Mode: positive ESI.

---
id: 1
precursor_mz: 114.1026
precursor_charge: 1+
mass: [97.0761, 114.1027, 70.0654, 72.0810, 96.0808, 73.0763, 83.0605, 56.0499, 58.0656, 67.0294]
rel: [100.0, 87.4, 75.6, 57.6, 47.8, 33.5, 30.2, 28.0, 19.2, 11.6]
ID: Ion formula C5H12N3+; adduct and structure open. Confidence 1.00. It comes off at 479 s.
Peak assignments: 56.0499: C3H6N+ (loss of C2H6N2); 58.0656: C3H8N+ (loss of C2H4N2); 70.0654: C4H8N+ (loss of CH4N2); 72.0810: C4H10N+ (loss of CH2N2); 73.0763: C3H9N2+ (loss of C2H3N); 83.0605: C4H7N2+ (loss of CH5N); 97.0761: C5H9N2+ (loss of NH3); 114.1027: precursor

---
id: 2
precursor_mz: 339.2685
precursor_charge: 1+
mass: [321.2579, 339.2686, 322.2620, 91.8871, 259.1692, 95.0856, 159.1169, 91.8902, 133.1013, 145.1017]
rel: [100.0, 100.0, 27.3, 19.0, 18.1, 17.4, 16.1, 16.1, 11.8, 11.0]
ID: Best ion formula, uncertain: C24H35O+. Confidence 0.54. It comes off at 298 s.
Peak assignments: 95.0856: C7H11+; 133.1013: C10H13+; 145.1017: C11H13+; 159.1169: C12H15+; 321.2579: C24H33+ (loss of H2O); 339.2686: precursor

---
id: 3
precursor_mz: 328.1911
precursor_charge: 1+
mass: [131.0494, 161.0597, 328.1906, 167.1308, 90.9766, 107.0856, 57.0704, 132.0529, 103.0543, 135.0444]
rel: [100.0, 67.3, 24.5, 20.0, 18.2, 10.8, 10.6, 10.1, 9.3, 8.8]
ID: Ion formula C20H26NO3+; adduct and structure open. Class: Benzodioxoles. Confidence 1.00. It comes off at 313 s.
Peak assignments: 57.0704: C4H9+; 103.0543: C8H7+; 107.0856: C8H11+; 131.0494: C9H7O+; 135.0444: C8H7O2+; 161.0597: C10H9O2+; 328.1906: precursor

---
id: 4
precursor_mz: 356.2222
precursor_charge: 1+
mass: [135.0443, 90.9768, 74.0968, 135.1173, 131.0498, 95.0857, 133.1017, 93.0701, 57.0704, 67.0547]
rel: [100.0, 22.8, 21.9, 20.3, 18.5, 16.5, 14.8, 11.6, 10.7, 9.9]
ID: Ion formula C22H30NO3+; adduct and structure open. Confidence 1.00. It comes off at 345 s.
Peak assignments: 57.0704: C4H9+; 67.0547: C5H7+; 74.0968: C4H12N+; 93.0701: C7H9+; 95.0857: C7H11+; 131.0498: C9H7O+; 133.1017: C10H13+; 135.0443: C8H7O2+; 135.1173: C10H15+

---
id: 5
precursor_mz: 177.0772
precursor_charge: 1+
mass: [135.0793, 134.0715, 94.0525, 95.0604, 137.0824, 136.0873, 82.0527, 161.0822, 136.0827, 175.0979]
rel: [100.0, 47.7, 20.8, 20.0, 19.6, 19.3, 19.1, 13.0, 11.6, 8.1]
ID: Best ion formula, uncertain: C8H9N4O+. Confidence 0.85. It comes off at 475 s.
Peak assignments: 94.0525: C5H6N2+•; 95.0604: C5H7N2+ (loss of C3H2N2O); 134.0715: C7H8N3+ (loss of HNCO); 135.0793: C7H9N3+•

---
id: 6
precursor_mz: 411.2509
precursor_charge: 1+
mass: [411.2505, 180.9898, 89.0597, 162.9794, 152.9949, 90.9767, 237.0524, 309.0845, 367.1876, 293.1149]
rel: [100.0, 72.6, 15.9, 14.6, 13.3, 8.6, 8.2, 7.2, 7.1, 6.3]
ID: Likely formula C24H36O4 ([M+Na]+, ion C24H36NaO4+). Another ion of the same compound would help confirm this. Confidence 0.92. It comes off at 286 s.
Peak assignments: 367.1876: C21H28NaO4+ (loss of C3H8); 411.2505: precursor

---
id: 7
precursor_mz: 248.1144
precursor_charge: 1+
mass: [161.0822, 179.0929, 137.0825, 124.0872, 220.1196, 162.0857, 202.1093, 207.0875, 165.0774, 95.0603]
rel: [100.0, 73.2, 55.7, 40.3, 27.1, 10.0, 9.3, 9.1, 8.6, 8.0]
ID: Best ion formula, uncertain: C11H14N5O2+. Confidence 0.61. It comes off at 477 s.
Peak assignments: 95.0603: C5H7N2+; 124.0872: C6H10N3+; 137.0825: C6H9N4+; 161.0822: C8H9N4+ (loss of C3H5NO2); 165.0774: C7H9N4O+ (loss of C4H5NO); 179.0929: C8H11N4O+ (loss of C3H3NO); 202.1093: C10H12N5+ (loss of CH2O2); 207.0875: C9H11N4O2+ (loss of C2H3N); 220.1196: C10H14N5O+ (loss of CO)

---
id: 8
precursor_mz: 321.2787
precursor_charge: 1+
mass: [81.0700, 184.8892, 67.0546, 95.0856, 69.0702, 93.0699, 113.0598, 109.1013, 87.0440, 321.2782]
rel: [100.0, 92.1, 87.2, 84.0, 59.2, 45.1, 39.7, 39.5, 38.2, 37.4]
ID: Ion formula C21H37O2+; adduct and structure open. Confidence 1.00. It comes off at 374 s.
Peak assignments: 67.0546: C5H7+; 69.0702: C5H9+; 81.0700: C6H9+; 87.0440: C4H7O2+; 93.0699: C7H9+; 95.0856: C7H11+; 109.1013: C8H13+; 113.0598: C6H9O2+; 321.2782: precursor
